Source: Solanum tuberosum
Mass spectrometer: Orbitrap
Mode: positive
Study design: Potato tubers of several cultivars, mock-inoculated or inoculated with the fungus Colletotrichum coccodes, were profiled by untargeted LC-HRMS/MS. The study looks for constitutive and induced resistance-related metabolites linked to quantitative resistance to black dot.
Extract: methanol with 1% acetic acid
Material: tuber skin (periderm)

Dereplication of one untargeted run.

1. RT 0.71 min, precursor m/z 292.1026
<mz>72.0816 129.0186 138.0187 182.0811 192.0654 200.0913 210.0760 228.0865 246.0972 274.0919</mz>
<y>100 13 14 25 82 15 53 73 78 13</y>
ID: Fragment formulas: 246.0972 C10H16NO6+, 192.0654 C10H10NO3+, 72.0816 C4H10N+. Ion formula C11H18NO8+; adduct and structure open. Estimated probability 1.00.

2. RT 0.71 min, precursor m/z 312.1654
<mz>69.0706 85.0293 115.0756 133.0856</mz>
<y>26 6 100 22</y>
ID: Main product ions: 133.0856 C6H13O3+, 115.0756 C6H11O2+, 85.0293 C4H5O2+, 69.0706 C5H9+. Ion C12H26NO8+, likely [M+NH4]+ of C12H22O8; structure open. Estimated probability 0.98.

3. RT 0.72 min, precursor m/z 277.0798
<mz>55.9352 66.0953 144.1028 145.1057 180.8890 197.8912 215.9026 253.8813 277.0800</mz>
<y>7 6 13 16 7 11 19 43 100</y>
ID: Not annotated.

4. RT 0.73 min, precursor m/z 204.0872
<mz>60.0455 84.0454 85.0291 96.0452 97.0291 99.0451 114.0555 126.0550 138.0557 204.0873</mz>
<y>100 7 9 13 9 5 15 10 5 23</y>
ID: Peaks explained: 126.0550 C6H8NO2+, 114.0555 C5H8NO2+, 96.0452 C5H6NO+, 60.0455 C2H6NO+. Ion formula C8H14NO5+; adduct and structure open. Estimated probability 1.00.

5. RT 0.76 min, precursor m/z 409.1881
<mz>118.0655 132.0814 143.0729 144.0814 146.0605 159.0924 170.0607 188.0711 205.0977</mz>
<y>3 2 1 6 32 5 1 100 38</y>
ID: Main product ions: 205.0977 C11H13N2O2+, 188.0711 C11H10NO2+, 146.0605 C9H8NO+, 144.0814 C10H10N+. Ion formula C22H25N4O4+; adduct and structure open. Estimated probability 0.99.
Possible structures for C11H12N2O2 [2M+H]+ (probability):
- Tryptophan, NC(Cc1c[nH]c2ccccc12)C(=O)O, p=0.30
- none of these, p=0.70

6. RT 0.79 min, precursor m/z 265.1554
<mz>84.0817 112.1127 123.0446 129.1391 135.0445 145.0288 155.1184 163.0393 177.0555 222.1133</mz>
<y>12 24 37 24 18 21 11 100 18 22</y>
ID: Ion C14H21N2O3+, likely [M+H]+ of C14H20N2O3; structure open. Estimated probability 0.95.
Possible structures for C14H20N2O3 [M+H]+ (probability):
- N-(5-aminopentyl)-3-(3,4-dihydroxyphenyl)prop-2-enamide, NCCCCCNC(=O)C=Cc1ccc(O)c(O)c1 (in silico), p=0.20
- COc1ccc(C=CC(=O)NCCCCN)cc1O, p=0.07
- none of these, p=0.73

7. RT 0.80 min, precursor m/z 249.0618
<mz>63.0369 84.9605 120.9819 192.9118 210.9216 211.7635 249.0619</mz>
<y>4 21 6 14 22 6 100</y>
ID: Not annotated.

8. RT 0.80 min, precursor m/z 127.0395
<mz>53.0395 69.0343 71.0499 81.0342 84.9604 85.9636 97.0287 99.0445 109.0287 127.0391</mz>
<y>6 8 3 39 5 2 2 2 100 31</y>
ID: Peaks explained: 109.0287 C6H5O2+, 81.0342 C5H5O+, 69.0343 C4H5O+. Ion formula C6H7O3+; adduct and structure open. Estimated probability 1.00.

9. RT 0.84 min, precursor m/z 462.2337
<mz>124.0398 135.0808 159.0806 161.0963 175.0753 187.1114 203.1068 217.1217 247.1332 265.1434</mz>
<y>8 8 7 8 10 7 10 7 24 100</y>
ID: Assigned ions: 265.1434 C15H21O4+, 247.1332 C15H19O3+, 203.1068 C13H15O2+, 175.0753 C11H11O2+. Ion C21H36NO10+, likely [M+NH4]+ of C21H32O10; structure open. Estimated probability 0.97.
Possible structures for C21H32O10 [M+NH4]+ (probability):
- dihydrophaseic acid 4-O-glucoside, CC(C=CC1(O)C2(C)COC1(C)CC(OC1OC(CO)C(O)C(O)C1O)C2)=CC(=O)O, p=0.27
- CC1C2(OC3OC(CO)C(O)C(O)C3O)CC34CC(=O)OC3(CC(O)C4C)C1(C)CO2, p=0.05
- none of these, p=0.68

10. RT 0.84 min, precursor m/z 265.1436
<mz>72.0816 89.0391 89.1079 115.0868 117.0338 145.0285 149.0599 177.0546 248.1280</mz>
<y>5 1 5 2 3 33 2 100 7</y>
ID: Fragments: 177.0546 C10H9O3+, 145.0285 C9H5O2+. Ion C15H21O4+, likely [M+H]+ of C15H20O4; structure open. Estimated probability 0.98.
Possible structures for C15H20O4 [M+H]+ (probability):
- CCC(C)COC(=O)C=Cc1ccc(O)c(OC)c1, p=0.09
- COc1cc(C=CC(=O)OCCC(C)C)ccc1O, p=0.06
- pentyl 3-(4-hydroxy-3-methoxyphenyl)prop-2-enoate, CCCCCOC(=O)C=Cc1ccc(O)c(OC)c1, p=0.03
- none of these, p=0.82

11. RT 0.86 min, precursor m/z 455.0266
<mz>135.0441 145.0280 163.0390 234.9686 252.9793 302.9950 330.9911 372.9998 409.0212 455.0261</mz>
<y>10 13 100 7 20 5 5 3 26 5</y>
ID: No confident match or formula.

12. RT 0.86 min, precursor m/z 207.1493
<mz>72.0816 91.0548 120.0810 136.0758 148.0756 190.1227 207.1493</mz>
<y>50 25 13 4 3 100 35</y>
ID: Peaks explained: 190.1227 C12H16NO+, 136.0758 C8H10NO+, 120.0810 C8H10N+, 91.0548 C7H7+, 72.0816 C4H10N+. Ion C12H19N2O+, likely [M+H]+ of C12H18N2O; structure open. Likely class: Benzene and substituted derivatives. Estimated probability 1.00.
Possible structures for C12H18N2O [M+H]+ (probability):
- N-(4-aminobutyl)-2-phenylacetamide, NCCCCNC(=O)Cc1ccccc1 (in silico), p=0.22
- none of these, p=0.78

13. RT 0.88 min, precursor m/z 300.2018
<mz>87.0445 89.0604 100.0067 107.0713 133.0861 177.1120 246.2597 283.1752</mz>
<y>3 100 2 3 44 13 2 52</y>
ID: Fragment formulas: 283.1752 C12H27O7+, 133.0861 C6H13O3+, 89.0604 C4H9O2+. Hexaethylene glycol, OCCOCCOCCOCCOCCOCCO; C12H26O7, [M+NH4]+. No standard was run. Estimated probability 0.94.
Possible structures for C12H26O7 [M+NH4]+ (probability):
- Hexaethylene glycol, OCCOCCOCCOCCOCCOCCO, p=0.94
- none of these, p=0.06

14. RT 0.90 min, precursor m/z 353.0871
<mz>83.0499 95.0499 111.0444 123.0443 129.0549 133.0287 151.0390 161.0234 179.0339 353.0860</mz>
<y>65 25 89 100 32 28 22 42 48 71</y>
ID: Fragments: 123.0443 C7H7O2+, 111.0444 C6H7O2+, 83.0499 C5H7O+. Ion C16H17O9+, likely [M+H]+ of C16H16O9; structure open. Estimated probability 0.86.
Possible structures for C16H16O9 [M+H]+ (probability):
- Chlorogenoquinone (Not validated), O=C(C=CC1=CC(=O)C(=O)C=C1)OC1CC(O)(C(=O)O)CC(O)C1O, p=0.30
- none of these, p=0.70

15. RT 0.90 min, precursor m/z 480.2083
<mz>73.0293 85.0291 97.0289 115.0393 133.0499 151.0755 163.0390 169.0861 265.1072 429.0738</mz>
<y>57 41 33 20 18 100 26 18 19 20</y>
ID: Peaks explained: 151.0755 C9H11O2+, 85.0291 C4H5O2+, 73.0293 C3H5O2+. Ion C20H34NO12+, likely [M+NH4]+ of C20H30O12; structure open. Estimated probability 0.99.
Possible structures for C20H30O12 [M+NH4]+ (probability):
- COc1ccc(CCOC2OC(COC3OCC(O)C(O)C3O)C(O)C(O)C2O)cc1O (in silico), p=0.04
- COc1cc(CCOC2OC(COC3OCC(O)C(O)C3O)C(O)C(O)C2O)ccc1O (in silico), p=0.04
- COc1cc(CCO)ccc1OC1OC(COC2OCC(O)C(O)C2O)C(O)C(O)C1O (in silico), p=0.03
- none of these, p=0.89

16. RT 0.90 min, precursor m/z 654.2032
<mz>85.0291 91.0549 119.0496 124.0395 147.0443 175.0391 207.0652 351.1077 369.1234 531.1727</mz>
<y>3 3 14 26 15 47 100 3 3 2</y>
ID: Peaks explained: 207.0652 C11H11O4+, 175.0391 C10H7O3+, 147.0443 C9H7O2+, 124.0395 C6H6NO2+. Ion formula probably C29H36NO16+. Estimated probability 0.69.

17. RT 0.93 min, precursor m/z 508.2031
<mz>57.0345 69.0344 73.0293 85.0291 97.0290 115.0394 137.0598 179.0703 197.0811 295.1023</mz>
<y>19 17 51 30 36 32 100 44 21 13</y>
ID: Ion C21H34NO13+, likely [M+NH4]+ of C21H30O13; structure open. Estimated probability 0.99.
Possible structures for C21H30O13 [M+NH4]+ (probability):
- COc1cc(CCC(=O)O)ccc1OC1OC(COC2OCC(O)C(O)C2O)C(O)C(O)C1O (in silico), p=0.10
- none of these, p=0.90

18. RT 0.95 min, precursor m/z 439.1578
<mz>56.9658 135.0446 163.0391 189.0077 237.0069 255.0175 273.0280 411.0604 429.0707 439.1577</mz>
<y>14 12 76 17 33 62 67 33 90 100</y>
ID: Unknown.

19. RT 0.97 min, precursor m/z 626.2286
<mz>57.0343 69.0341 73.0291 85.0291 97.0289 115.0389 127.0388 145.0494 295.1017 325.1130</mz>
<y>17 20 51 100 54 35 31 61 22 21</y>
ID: Peaks explained: 145.0494 C6H9O4+, 127.0388 C6H7O3+, 115.0389 C5H7O3+, 97.0289 C5H5O2+, 85.0291 C4H5O2+, 73.0291 C3H5O2+. Ion C25H40NO17+, likely [M+NH4]+ of C25H36O17; structure open. Estimated probability 0.99.

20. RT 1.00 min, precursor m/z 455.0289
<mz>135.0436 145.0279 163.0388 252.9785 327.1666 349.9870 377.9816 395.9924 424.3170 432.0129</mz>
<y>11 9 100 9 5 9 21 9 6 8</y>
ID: No confident match or formula.

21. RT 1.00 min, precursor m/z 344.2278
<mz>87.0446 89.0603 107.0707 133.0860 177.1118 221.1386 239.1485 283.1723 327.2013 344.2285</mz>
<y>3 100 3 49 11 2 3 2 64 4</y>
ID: Peaks explained: 327.2013 C14H31O8+, 177.1118 C8H17O4+, 133.0860 C6H13O3+, 89.0603 C4H9O2+. heptaethylene glycol, OCCOCCOCCOCCOCCOCCOCCO; C14H30O8, [M+NH4]+. No standard was run. Likely class: Organooxygen compounds. Estimated probability 0.96.
Possible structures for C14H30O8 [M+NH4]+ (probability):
- heptaethylene glycol, OCCOCCOCCOCCOCCOCCOCCO, p=0.96
- none of these, p=0.04

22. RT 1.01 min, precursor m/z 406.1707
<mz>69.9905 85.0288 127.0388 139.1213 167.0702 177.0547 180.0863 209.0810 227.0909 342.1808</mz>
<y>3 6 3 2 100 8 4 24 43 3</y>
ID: Main product ions: 209.0810 C11H13O4+, 177.0547 C10H9O3+, 167.0702 C9H11O3+, 85.0288 C4H5O2+. Ion C17H28NO10+, likely [M+NH4]+ of C17H24O10; structure open. Estimated probability 0.99.
Possible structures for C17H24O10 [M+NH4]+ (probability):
- COc1cc(CCC(=O)O)cc(OC)c1OC1OC(CO)C(O)C(O)C1O (in silico), p=0.16
- COc1cc(CCC(=O)OC2OC(CO)C(O)C(O)C2O)cc(OC)c1O (in silico), p=0.03
- none of these, p=0.81

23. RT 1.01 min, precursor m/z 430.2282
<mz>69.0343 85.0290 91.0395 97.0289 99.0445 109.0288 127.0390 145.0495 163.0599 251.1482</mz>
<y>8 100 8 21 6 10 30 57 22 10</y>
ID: Ion C17H36NO11+, likely [M+NH4]+ of C17H32O11; structure open. Estimated probability 0.93.
Possible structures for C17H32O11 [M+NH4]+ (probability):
- CCCCCOC1OC(CO)C(OC2OC(CO)C(O)C(O)C2O)C(O)C1O, p=0.06
- CCCC(C)OC1OC(COC2OC(CO)C(O)C(O)C2O)C(O)C(O)C1O, p=0.04
- Isopentyl gentiobioside, CC(C)CCOC1OC(COC2OC(CO)C(O)C(O)C2O)C(O)C(O)C1O, p=0.03
- none of these, p=0.87

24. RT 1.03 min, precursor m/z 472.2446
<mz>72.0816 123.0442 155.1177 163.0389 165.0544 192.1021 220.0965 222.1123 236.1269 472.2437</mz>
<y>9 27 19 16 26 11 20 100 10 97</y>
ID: Assigned ions: 222.1123 C12H16NO3+, 220.0965 C12H14NO3+, 165.0544 C9H9O3+, 163.0389 C9H7O3+, 155.1177 C8H15N2O+, 123.0442 C7H7O2+. Ion C25H34N3O6+, likely [M+H]+ of C25H33N3O6; structure open. Estimated probability 0.98.
Possible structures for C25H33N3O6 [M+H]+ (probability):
- O=C(C=Cc1ccc(O)c(O)c1)NCCCNCCCCNC(=O)CCc1ccc(O)c(O)c1, p=0.49
- NCCCNCCCCN(C(=O)C=Cc1ccc(O)c(O)c1)C(=O)CCc1ccc(O)c(O)c1, p=0.05
- O=C1CCc2cc(O)c(O)cc2C(c2ccc(O)c(O)c2)CC(=O)NCCCCNCCCN1, p=0.04
- none of these, p=0.42

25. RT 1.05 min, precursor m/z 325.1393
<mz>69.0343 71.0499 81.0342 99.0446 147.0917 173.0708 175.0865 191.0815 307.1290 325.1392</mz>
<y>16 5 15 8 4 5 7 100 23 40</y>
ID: Ion formula C15H21N2O6+; adduct and structure open. Estimated probability 1.00.

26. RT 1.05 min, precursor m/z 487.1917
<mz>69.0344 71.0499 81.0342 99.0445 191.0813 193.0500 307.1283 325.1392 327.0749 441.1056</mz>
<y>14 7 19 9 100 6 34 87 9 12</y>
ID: Peaks explained: 325.1392 C15H21N2O6+, 307.1283 C15H19N2O5+, 191.0813 C10H11N2O2+. Ion formula C21H31N2O11+; adduct and structure open. Estimated probability 0.94.

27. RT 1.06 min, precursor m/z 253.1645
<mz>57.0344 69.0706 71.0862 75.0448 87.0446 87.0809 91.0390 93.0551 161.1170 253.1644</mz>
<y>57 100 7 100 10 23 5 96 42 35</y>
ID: Fragment formulas: 75.0448 C3H7O2+, 69.0706 C5H9+. Ion C11H25O6+, likely [M+H]+ of C11H24O6; structure open. Estimated probability 0.99.
Possible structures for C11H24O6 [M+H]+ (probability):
- CC(C)(COCC(O)CO)COCC(O)CO, p=0.18
- 3-[5-(2,3-dihydroxypropoxy)pentoxy]propane-1,2-diol, OCC(O)COCCCCCOCC(O)CO, p=0.13
- 3-[2-(2,3-dihydroxypropoxymethyl)butoxy]propane-1,2-diol, CCC(COCC(O)CO)COCC(O)CO, p=0.07
- none of these, p=0.62

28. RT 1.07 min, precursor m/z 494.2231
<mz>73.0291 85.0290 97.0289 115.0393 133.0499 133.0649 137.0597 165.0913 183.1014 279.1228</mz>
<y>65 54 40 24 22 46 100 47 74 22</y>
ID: Peaks explained: 183.1014 C10H15O3+, 137.0597 C8H9O2+. Ion C21H36NO12+, likely [M+NH4]+ of C21H32O12; structure open. Estimated probability 0.99.
Possible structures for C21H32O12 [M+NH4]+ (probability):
- COc1cc(CCCO)ccc1OC1OC(COC2OCC(O)C(O)C2O)C(O)C(O)C1O (in silico), p=0.17
- none of these, p=0.83

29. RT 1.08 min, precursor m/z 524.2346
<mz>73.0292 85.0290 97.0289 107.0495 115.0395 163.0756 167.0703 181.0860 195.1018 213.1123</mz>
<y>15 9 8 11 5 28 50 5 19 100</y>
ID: Peaks explained: 213.1123 C11H17O4+, 167.0703 C9H11O3+, 163.0756 C10H11O2+. Ion C22H38NO13+, likely [M+NH4]+ of C22H34O13; structure open. Estimated probability 1.00.
Possible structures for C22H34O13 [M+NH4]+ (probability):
- COc1cc(CCCO)cc(OC)c1OC1OC(COC2OCC(O)C(O)C2O)C(O)C(O)C1O (in silico), p=0.14
- none of these, p=0.86

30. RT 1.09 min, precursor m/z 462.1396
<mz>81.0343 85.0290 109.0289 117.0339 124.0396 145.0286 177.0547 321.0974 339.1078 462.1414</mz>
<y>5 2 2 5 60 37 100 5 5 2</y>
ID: Fragments: 177.0547 C10H9O3+, 124.0396 C6H6NO2+. Ion formula C22H24NO10+; adduct and structure open. Estimated probability 0.96.
